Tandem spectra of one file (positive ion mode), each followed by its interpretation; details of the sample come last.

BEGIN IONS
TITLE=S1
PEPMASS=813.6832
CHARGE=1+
60.0815 49 C3H10N+
71.0736 80
86.0970 336 C5H12N+
98.9846 118 H4O4P+
124.9999 213 C2H6O4P+
184.0732 999 C5H15NO4P+
813.6846 490 precursor
END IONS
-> SM 42:2;O2, C47H93N2O6P, [M+H]+; sphingomyelin by its class-specific fragments. RT 15.3 min.

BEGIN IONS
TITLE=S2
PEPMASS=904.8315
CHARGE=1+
67.0548 193 C5H7+
69.0705 123 C5H9+
71.0861 67 C5H11+
79.0550 64 C6H7+
81.0704 163 C6H9+
83.0859 85 C6H11+
85.1018 43 C6H13+
93.0704 42 C7H9+
95.0862 173 C7H11+
97.1016 90 C7H13+
109.1010 78 C8H13+
121.1014 59 C9H13+
135.1162 45
577.5186 100
603.5375 203 C39H71O4+
605.5500 404
631.5607 75
904.8323 999 precursor
END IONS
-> Lipid: TG 54:2 (C57H106O6, [M+NH4]+). RT 18.6 min.

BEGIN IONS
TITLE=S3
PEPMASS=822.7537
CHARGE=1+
57.0706 272 C4H9+
67.0549 215 C5H7+
69.0705 189 C5H9+
71.0862 210 C5H11+
81.0705 238 C6H9+
83.0860 124 C6H11+
85.1018 131 C6H13+
93.0703 62 C7H9+
95.0859 262 C7H11+
97.1016 100 C7H13+
109.1013 128 C8H13+
123.1172 59 C9H15+
135.1170 43 C10H15+
523.4725 367
549.4877 506
551.5043 111
577.5195 352
822.7549 999 precursor
END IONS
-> Lipid: TG 48:1 (C51H96O6, [M+NH4]+). Only the total of carbons and double bonds is known. RT 18.1 min.

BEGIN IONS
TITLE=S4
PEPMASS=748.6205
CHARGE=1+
60.0814 60 C3H10N+
71.0735 87
86.0970 302 C5H12N+
98.9847 119 H4O4P+
125.0000 220 C2H6O4P+
184.0733 999 C5H15NO4P+
748.6210 679 precursor
END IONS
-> ether phosphatidylcholine; PC O-34:0; C42H86NO7P; [M+H]+. Sum composition; the individual chains are not resolved. RT 15.1 min.

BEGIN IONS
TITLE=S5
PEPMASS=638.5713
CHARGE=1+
55.0549 167 C4H7+
57.0707 71 C4H9+
67.0549 128 C5H7+
69.0706 186 C5H9+
79.0548 39
81.0705 150 C6H9+
83.0862 128 C6H11+
93.0706 71 C7H9+
95.0860 120 C7H11+
97.1017 100 C7H13+
107.0860 36
109.1015 53 C8H13+
121.1016 76 C9H13+
123.1173 49 C9H15+
135.1170 55 C10H15+
339.2890 999
603.5358 488 C39H71O4+ (loss of H2O + NH3)
621.5471 52 C39H73O5+ (loss of NH3)
END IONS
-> Lipid: DG 18:1_18:1 (C39H72O5, [M+NH4]+). Chain lengths come from the fragments; sn-positions and double-bond positions are open. RT 15.4 min.

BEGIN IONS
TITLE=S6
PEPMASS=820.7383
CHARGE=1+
57.0706 127 C4H9+
67.0550 203 C5H7+
69.0706 223 C5H9+
71.0862 125 C5H11+
79.0549 63 C6H7+
81.0706 196 C6H9+
83.0861 148 C6H11+
93.0703 93 C7H9+
95.0860 229 C7H11+
97.1015 90 C7H13+
107.0859 71 C8H11+
109.1021 121 C8H13+
121.1014 79 C9H13+
521.4556 365
547.4731 84 C35H63O4+
549.4878 427
575.5038 209
820.7388 999 precursor
END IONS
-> [M+NH4]+ of TG 48:2, C51H94O6 (rule-based lipid annotation). Only the total of carbons and double bonds is known. RT 17.7 min.

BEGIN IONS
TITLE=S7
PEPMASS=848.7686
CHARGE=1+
67.0550 224 C5H7+
69.0706 178 C5H9+
71.0863 78 C5H11+
79.0552 49 C6H7+
81.0705 263 C6H9+
83.0862 156 C6H11+
85.1019 59 C6H13+
93.0705 81 C7H9+
95.0860 231 C7H11+
97.1016 114 C7H13+
109.1013 123 C8H13+
121.1018 87 C9H13+
135.1173 67 C10H15+
549.4885 538
575.4979 162
577.5204 185 C37H69O4+
603.5350 148
848.7706 999 precursor
END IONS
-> Lipid: TG 50:2 (C53H98O6, [M+NH4]+). Only the total of carbons and double bonds is known. RT 18.1 min.

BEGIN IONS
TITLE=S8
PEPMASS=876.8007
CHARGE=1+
67.0549 270 C5H7+
69.0706 178 C5H9+
71.0861 74 C5H11+
79.0549 45 C6H7+
81.0705 254 C6H9+
83.0862 156 C6H11+
85.1018 72 C6H13+
93.0703 72 C7H9+
95.0860 268 C7H11+
97.1018 116 C7H13+
107.0858 49 C8H11+
109.1014 98 C8H13+
121.1015 65 C9H13+
123.1172 52 C9H15+
135.1168 66 C10H15+
577.5186 568
603.5352 253
876.8013 999 precursor
END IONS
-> [M+NH4]+ of TG 52:2, C55H102O6 (rule-based lipid annotation). Sum composition; the individual chains are not resolved. RT 18.3 min.

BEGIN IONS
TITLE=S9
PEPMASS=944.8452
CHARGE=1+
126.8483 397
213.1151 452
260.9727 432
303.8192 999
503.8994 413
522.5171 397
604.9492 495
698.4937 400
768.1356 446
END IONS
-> Unknown. RT 18.4 min.

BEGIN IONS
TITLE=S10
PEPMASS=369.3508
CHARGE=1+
55.0550 53 C4H7+
67.0549 116 C5H7+
69.0704 61 C5H9+
79.0547 61 C6H7+
81.0704 173 C6H9+
91.0545 71 C7H7+
93.0703 79 C7H9+
95.0861 147 C7H11+
105.0700 120 C8H9+
107.0859 65 C8H11+
109.1017 92 C8H13+
119.0857 69 C9H11+
133.1010 55 C10H13+
135.1169 126 C10H15+
147.1169 149 C11H15+
149.1324 66 C11H17+
161.1328 153 C12H17+
369.3513 999 precursor
END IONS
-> Ion formula C27H45+; adduct and structure open. Class: Steroids and steroid derivatives. Possibly formed in the source. (p = 1.00). RT 18.7 min.

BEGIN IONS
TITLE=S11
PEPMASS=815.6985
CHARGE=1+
60.0815 91 C3H10N+
71.0736 96
86.0970 365 C5H12N+
98.9847 131 H4O4P+
104.1076 37
125.0000 302 C2H6O4P+
184.0733 999 C5H15NO4P+
815.7000 634 precursor
END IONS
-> Fragments are those of a sphingomyelin. Mass fits SM 42:1;O2, C47H95N2O6P, as [M+H]+. RT 15.5 min.

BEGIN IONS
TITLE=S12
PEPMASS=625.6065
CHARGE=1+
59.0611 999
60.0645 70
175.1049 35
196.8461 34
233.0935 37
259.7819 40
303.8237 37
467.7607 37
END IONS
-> Unassigned. RT 15.6 min.

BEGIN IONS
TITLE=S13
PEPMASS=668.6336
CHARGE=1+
67.0547 57 C5H7+
69.0705 51 C5H9+
71.0856 37
81.0704 114 C6H9+
91.0549 64 C7H7+
93.0702 51 C7H9+
95.0859 61 C7H11+
97.1013 39
105.0702 64 C8H9+
109.1018 59 C8H13+
119.0856 46 C9H11+
135.1163 45
147.1165 90
149.1324 36
161.1319 99
175.1483 48 C13H19+
303.8176 45
369.3515 999
END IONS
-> [M+NH4]+ of CE 18:1, C45H78O2 (rule-based lipid annotation). The chain is known only by its carbons and double bonds. RT 18.7 min.

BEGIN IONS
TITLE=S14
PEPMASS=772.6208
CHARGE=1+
60.0816 54 C3H10N+
71.0737 107
86.0971 335 C5H12N+
98.9848 123 H4O4P+
104.1075 31
125.0000 239 C2H6O4P+
184.0733 999 C5H15NO4P+
487.6696 31
631.5633 32
772.6205 683 precursor
END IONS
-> Lipid: PC O-36:2 (C44H86NO7P, [M+H]+). RT 15.0 min.

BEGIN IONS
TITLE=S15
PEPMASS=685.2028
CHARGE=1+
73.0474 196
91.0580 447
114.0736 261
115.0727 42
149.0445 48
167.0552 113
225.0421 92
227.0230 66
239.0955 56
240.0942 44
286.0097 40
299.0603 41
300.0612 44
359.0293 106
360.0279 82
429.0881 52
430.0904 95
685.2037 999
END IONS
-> Unknown. RT 15.3 min.

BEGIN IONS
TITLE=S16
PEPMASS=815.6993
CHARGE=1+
60.0815 70 C3H10N+
71.0737 117
86.0970 365 C5H12N+
98.9846 147 H4O4P+
104.1074 39
125.0000 292 C2H6O4P+
184.0733 999 C5H15NO4P+
815.7001 636 precursor
END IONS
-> sphingomyelin; SM 42:1;O2; C47H95N2O6P; [M+H]+. Only the total of carbons and double bonds is known. RT 15.9 min.

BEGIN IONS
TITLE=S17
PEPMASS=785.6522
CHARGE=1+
60.0814 52 C3H10N+
71.0736 84
86.0970 357 C5H12N+
98.9845 135 H4O4P+
125.0000 231 C2H6O4P+
184.0733 999 C5H15NO4P+
785.6526 472 precursor
END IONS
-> Fragments are those of a sphingomyelin. Mass fits SM 40:2;O2, C45H89N2O6P, as [M+H]+. Only the total of carbons and double bonds is known. RT 14.7 min.

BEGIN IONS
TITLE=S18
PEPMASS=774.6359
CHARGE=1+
60.0815 83 C3H10N+
71.0736 103
86.0970 359 C5H12N+
98.9846 158 H4O4P+
104.1074 34
124.9999 273 C2H6O4P+
184.0733 999 C5H15NO4P+
774.6373 745 precursor
END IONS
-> ether phosphatidylcholine; PC O-36:1; C44H88NO7P; [M+H]+. Only the total of carbons and double bonds is known. RT 15.1 min.

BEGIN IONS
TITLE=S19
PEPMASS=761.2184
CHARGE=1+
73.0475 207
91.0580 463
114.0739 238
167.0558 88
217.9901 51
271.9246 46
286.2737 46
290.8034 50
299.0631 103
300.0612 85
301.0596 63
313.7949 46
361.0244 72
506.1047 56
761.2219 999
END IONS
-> Unassigned. RT 15.3 min.

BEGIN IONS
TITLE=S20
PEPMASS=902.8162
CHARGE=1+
67.0548 168 C5H7+
69.0706 172 C5H9+
79.0549 83 C6H7+
81.0705 148 C6H9+
83.0862 114 C6H11+
93.0705 67 C7H9+
95.0861 147 C7H11+
97.1015 67 C7H13+
107.0859 42 C8H11+
109.1014 65 C8H13+
111.1170 29 C8H15+
121.1013 64 C9H13+
135.1173 60 C10H15+
149.1328 41 C11H17+
303.8153 29
603.5346 635
885.7898 45
902.8172 999 precursor
END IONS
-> Level 3: TG 54:3 | C57H104O6 | [M+NH4]+. RT 18.3 min.

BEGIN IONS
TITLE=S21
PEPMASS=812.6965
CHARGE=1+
59.9542 32
67.0551 43 C5H7+
81.0708 43 C6H9+
82.0658 191 C5H8N+
252.2690 117 C17H34N+
264.2684 999
264.2987 61
282.2789 106
303.8602 73
632.6351 384
650.6384 48
701.6024 38
794.6873 757
END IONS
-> Lipid: HexCer 18:1;O2/24:0 (C48H93NO8, [M+H]+). Double-bond positions are not determined. RT 16.1 min.

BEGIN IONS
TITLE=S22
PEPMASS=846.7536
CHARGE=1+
67.0550 264 C5H7+
69.0707 176 C5H9+
79.0548 109 C6H7+
81.0704 271 C6H9+
83.0862 166 C6H11+
91.0547 46 C7H7+
93.0705 118 C7H9+
95.0861 205 C7H11+
97.1018 112 C7H13+
109.1017 86 C8H13+
121.1013 144 C9H13+
123.1167 46 C9H15+
135.1170 99 C10H15+
303.8654 52
547.4734 314 C35H63O4+
575.5025 554
603.5369 46 C39H71O4+
846.7540 999 precursor
END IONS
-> Level 3: TG 50:3 | C53H96O6 | [M+NH4]+. Sum composition; the individual chains are not resolved. RT 17.7 min.

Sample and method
Organism or sample type: Mus musculus
Instrument: Thermo Q Exactive HF hybrid Orbitrap
Material: Cultured cells
Treatment: DON (6-diazo-5-oxo-L-norleucine)
Sample: chromatography: HILIC; WatersTM CSH-C18 (2.1 x100 mm, 1.7 μm)
Title: Targeting Pancreatic Cancer Metabolic Dependencies through Glutamine Antagonism (Lipidomics mus musculus)
